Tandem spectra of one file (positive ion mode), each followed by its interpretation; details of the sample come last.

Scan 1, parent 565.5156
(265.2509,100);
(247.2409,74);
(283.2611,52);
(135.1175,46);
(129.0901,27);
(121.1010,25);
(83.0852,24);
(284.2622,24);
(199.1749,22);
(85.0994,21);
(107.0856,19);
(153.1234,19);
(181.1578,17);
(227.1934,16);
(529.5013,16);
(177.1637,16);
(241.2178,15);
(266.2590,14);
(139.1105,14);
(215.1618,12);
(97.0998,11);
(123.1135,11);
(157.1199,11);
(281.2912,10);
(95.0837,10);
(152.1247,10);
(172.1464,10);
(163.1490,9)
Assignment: Ion formula C36H69O4+; adduct and structure open. Likely class: Fatty Acyls. Retention time: 11.7 min.
Assigned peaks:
  83.0852: C6H11+
  107.0856: C8H11+
  121.1010: C9H13+
  129.0901: C7H13O2+
  135.1175: C10H15+
  139.1105: C9H15O+
  177.1637: C13H21+
  181.1578: C12H21O+
  247.2409: C18H31+
  265.2509: C18H33O+

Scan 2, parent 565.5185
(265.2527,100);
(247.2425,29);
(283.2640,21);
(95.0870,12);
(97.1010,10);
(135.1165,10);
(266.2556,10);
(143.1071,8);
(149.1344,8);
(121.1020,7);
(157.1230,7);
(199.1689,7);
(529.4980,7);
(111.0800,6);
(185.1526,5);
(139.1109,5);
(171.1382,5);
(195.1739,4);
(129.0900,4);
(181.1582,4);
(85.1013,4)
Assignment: Ion formula C36H69O4+; adduct and structure open. Likely class: Fatty Acyls. Retention time: 9.9 min.
Assigned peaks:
  85.1013: C6H13+
  97.1010: C7H13+
  111.0800: C7H11O+
  129.0900: C7H13O2+
  135.1165: C10H15+
  139.1109: C9H15O+
  143.1071: C8H15O2+
  171.1382: C10H19O2+
  181.1582: C12H21O+
  185.1526: C11H21O2+
  195.1739: C13H23O+
  199.1689: C12H23O2+
  247.2425: C18H31+
  265.2527: C18H33O+
  529.4980: C36H65O2+ loss of 2 H2O

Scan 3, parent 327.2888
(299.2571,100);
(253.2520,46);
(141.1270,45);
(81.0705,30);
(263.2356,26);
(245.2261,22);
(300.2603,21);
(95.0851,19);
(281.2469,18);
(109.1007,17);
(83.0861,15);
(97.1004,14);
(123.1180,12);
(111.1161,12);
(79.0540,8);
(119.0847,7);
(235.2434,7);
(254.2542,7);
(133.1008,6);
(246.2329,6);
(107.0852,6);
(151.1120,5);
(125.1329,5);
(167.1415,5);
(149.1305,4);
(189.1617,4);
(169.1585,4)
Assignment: Ion C20H39O3+, likely [M+H]+ of C20H38O3; structure open. Retention time: 6.4 min.
Assigned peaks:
  79.0540: C6H7+
  81.0705: C6H9+
  83.0861: C6H11+
  95.0851: C7H11+
  97.1004: C7H13+
  107.0852: C8H11+
  109.1007: C8H13+
  111.1161: C8H15+
  119.0847: C9H11+
  125.1329: C9H17+
  133.1008: C10H13+
  141.1270: C9H17O+
  151.1120: C10H15O+
  169.1585: C11H21O+
  245.2261: C18H29+ loss of C2H10O3
  253.2520: C17H33O+ loss of C3H6O2
  263.2356: C18H31O+ loss of C2H8O2
  281.2469: C18H33O2+ loss of C2H6O
  299.2571: C18H35O3+ loss of C2H4
Ranked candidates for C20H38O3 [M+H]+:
  ethyl 10-oxooctadecanoate, CCCCCCCCC(=O)CCCCCCCCC(=O)OCC (25%)
  other (75%)

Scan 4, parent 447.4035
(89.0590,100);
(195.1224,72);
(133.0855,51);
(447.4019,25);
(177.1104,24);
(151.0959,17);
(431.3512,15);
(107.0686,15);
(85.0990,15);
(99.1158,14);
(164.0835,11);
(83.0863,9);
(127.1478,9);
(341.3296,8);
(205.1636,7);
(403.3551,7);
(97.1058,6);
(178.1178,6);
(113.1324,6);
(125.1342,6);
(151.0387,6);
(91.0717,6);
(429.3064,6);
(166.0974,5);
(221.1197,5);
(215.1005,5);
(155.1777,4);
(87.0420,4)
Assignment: Ion C26H55O5+, likely [M+H]+ of C26H54O5; structure open. Retention time: 7.1 min.
Assigned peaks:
  99.1158: C7H15+
  113.1324: C8H17+
  127.1478: C9H19+
  151.0959: C6H15O4+
  195.1224: C8H19O5+
  447.4019: C26H55O5+ precursor
Ranked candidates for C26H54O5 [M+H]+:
  2-[2-[2-(2-octadecoxyethoxy)ethoxy]ethoxy]ethanol, CCCCCCCCCCCCCCCCCCOCCOCCOCCOCCO (49%)
  other (51%)

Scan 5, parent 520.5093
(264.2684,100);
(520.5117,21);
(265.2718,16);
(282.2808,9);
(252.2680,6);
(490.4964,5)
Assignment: Ion formula C34H66NO2+; adduct and structure open. Likely class: Sphingolipids. Retention time: 8.8 min.
Assigned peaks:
  252.2680: C17H34N+
  264.2684: C18H34N+
  490.4964: C33H64NO+ loss of CH2O
  520.5117: C34H66NO2+ precursor

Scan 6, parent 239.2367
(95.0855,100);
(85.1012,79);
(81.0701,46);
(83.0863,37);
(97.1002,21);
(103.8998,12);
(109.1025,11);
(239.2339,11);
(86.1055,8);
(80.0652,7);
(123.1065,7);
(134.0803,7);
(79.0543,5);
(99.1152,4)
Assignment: Ion formula C16H31O+; adduct and structure open. Retention time: 6.4 min.
Assigned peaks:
  79.0543: C6H7+
  81.0701: C6H9+
  83.0863: C6H11+
  85.1012: C6H13+
  95.0855: C7H11+
  97.1002: C7H13+
  239.2339: C16H31O+ precursor

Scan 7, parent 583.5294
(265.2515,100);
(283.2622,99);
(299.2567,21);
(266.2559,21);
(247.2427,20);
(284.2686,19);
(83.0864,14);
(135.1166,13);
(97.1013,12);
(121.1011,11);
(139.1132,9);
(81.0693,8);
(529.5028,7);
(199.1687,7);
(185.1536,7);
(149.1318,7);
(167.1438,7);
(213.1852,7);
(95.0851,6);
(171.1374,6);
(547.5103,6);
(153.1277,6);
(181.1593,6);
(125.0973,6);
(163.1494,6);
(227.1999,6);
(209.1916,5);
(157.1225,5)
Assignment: Ion C36H71O5+, likely [M+H]+ of C36H70O5; structure open. Likely class: Fatty Acyls. Retention time: 8.3 min.
Assigned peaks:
  81.0693: C6H9+
  95.0851: C7H11+
  97.1013: C7H13+
  121.1011: C9H13+
  135.1166: C10H15+
  149.1318: C11H17+
  153.1277: C10H17O+
  157.1225: C9H17O2+
  171.1374: C10H19O2+
  185.1536: C11H21O2+
  199.1687: C12H23O2+
  213.1852: C13H25O2+
  227.1999: C14H27O2+
  265.2515: C18H33O+
  283.2622: C18H35O2+
  299.2567: C18H35O3+
Ranked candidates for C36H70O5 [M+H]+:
  12-(12-hydroxyoctadecanoyloxy)octadecanoic acid, CCCCCCC(O)CCCCCCCCCCC(=O)OC(CCCCCC)CCCCCCCCCCC(=O)O (13%)
  12-(7-hydroxyoctadecanoyloxy)octadecanoic acid, CCCCCCCCCCCC(O)CCCCCC(=O)OC(CCCCCC)CCCCCCCCCCC(=O)O (6%)
  other (81%)

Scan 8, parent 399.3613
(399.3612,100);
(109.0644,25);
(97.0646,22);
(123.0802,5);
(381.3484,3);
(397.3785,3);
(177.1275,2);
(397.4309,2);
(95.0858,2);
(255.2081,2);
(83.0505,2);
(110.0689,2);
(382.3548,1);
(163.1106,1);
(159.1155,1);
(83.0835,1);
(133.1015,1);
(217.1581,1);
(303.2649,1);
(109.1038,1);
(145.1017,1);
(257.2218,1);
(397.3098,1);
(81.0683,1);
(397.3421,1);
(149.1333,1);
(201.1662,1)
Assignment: Ion C28H47O+, likely [M+H]+ of C28H46O; structure open. Likely class: Steroids and steroid derivatives. Retention time: 8.9 min.
Assigned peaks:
  95.0858: C7H11+
  97.0646: C6H9O+
  109.0644: C7H9O+
  123.0802: C8H11O+
  133.1015: C10H13+
  145.1017: C11H13+
  159.1155: C12H15+
  163.1106: C11H15O+
  177.1275: C12H17O+
  217.1581: C15H21O+
  399.3612: C28H47O+ precursor
Ranked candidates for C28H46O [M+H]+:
  campest-4-en-3-one, CC(C)C(C)CCC(C)C1CCC2C3CCC4=CC(=O)CCC4(C)C3CCC12C (30%)
  CCC(C)CCCC(C)C1CCC2C3CCC4=CC(=O)CCC4(C)C3CCC12C (7%)
  CCC(CCCC1CCC2C3CCC4=CC(=O)CCC4(C)C3CCC12C)C(C)C (4%)
  CC(C)CCCC(C)C1CCC2C3C(C)CC4=CC(=O)CCC4(C)C3CCC12C (3%)
  other (56%)

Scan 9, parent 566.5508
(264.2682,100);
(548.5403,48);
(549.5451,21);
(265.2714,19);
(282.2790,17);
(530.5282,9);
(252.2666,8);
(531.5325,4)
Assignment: Level 3: Cer 18:1;O2/18:0 | C36H71NO3 | [M+H]+. Retention time: 9.5 min.
Assigned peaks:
  264.2682: C18H34N+
  282.2790: C18H36NO+
  530.5282: C36H68NO+ loss of 2 H2O
  548.5403: C36H70NO2+ loss of H2O

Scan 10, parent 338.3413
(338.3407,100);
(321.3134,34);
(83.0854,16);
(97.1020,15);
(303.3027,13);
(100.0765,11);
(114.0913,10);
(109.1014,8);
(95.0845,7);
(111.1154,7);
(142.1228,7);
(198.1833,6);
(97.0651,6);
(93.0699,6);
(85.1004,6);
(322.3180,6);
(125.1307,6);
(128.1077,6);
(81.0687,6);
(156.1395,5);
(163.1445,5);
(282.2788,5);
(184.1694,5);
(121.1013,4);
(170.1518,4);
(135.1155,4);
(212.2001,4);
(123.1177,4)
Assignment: Ion C22H44NO+, likely [M+H]+ of C22H43NO; structure open. Likely class: Fatty Acyls. Retention time: 7.3 min.
Assigned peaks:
  81.0687: C6H9+
  83.0854: C6H11+
  85.1004: C6H13+
  93.0699: C7H9+
  95.0845: C7H11+
  97.0651: C6H9O+
  109.1014: C8H13+
  114.0913: C6H12NO+
  121.1013: C9H13+
  128.1077: C7H14NO+
  142.1228: C8H16NO+
  184.1694: C11H22NO+
  212.2001: C13H26NO+
  282.2788: C18H36NO+ loss of C4H8
  303.3027: C22H39+ loss of H2O + NH3
  321.3134: C22H41O+ loss of NH3
  338.3407: C22H44NO+ precursor

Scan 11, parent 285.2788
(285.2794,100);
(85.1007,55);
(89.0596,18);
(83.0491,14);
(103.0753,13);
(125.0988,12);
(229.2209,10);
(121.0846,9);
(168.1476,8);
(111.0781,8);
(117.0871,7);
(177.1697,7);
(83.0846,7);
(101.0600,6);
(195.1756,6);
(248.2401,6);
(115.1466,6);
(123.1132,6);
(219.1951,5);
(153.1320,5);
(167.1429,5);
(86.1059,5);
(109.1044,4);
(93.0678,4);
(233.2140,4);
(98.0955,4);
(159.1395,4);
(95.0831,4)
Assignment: Ion formula C18H37O2+; adduct and structure open. Likely class: Fatty Acyls. Retention time: 7.2 min.
Assigned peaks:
  83.0491: C5H7O+
  83.0846: C6H11+
  85.1007: C6H13+
  101.0600: C5H9O2+
  103.0753: C5H11O2+
  285.2794: C18H37O2+ precursor

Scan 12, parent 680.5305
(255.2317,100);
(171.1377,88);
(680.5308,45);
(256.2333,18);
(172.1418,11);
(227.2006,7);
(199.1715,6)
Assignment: Ion C36H74NO10+, likely [M+NH4]+ of C36H70O10; structure open. Retention time: 7.0 min.
Assigned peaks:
  171.1377: C10H19O2+
  227.2006: C14H27O2+
  255.2317: C16H31O2+
  680.5308: C36H74NO10+ precursor
Ranked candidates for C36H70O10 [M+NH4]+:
  CCCCCCCCCCCCCC(=O)OCCOCCOCCOCCOCCOCCOCCOC(=O)CCCCCCC (in silico) (20%)
  other (80%)

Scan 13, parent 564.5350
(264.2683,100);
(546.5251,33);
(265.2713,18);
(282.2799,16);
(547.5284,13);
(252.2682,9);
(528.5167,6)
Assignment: Fragments are those of a ceramide. Mass fits Cer 18:1;O2/18:1, C36H69NO3, as [M+H]+. Double-bond positions are not determined. Retention time: 8.9 min.
Assigned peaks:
  252.2682: C17H34N+
  264.2683: C18H34N+
  546.5251: C36H68NO2+ loss of H2O

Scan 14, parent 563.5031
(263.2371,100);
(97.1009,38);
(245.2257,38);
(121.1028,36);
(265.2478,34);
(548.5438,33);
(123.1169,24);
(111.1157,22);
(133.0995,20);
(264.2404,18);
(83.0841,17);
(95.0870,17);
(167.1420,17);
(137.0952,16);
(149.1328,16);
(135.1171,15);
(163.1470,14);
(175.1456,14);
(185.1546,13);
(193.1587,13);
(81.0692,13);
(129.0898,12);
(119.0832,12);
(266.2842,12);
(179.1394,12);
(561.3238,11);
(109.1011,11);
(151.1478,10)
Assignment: Ion formula C36H67O4+; adduct and structure open. Likely class: Fatty Acyls. Retention time: 9.2 min.
Assigned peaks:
  81.0692: C6H9+
  97.1009: C7H13+
  109.1011: C8H13+
  111.1157: C8H15+
  123.1169: C9H15+
  129.0898: C7H13O2+
  135.1171: C10H15+
  137.0952: C9H13O+
  149.1328: C11H17+
  151.1478: C11H19+
  163.1470: C12H19+
  167.1420: C11H19O+
  193.1587: C13H21O+
  245.2257: C18H29+
  263.2371: C18H31O+

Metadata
Organism or sample type: Homo sapiens
Instrument: maXis
Study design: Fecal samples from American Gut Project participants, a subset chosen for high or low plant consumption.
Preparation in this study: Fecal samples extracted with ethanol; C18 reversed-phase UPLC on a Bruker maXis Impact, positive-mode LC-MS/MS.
Sample metadata: material: feces; extract: ethanol; method: C18 RP-UPLC, Bruker maXis Impact, positive mode
Project: AGP high/low plant consumption subset
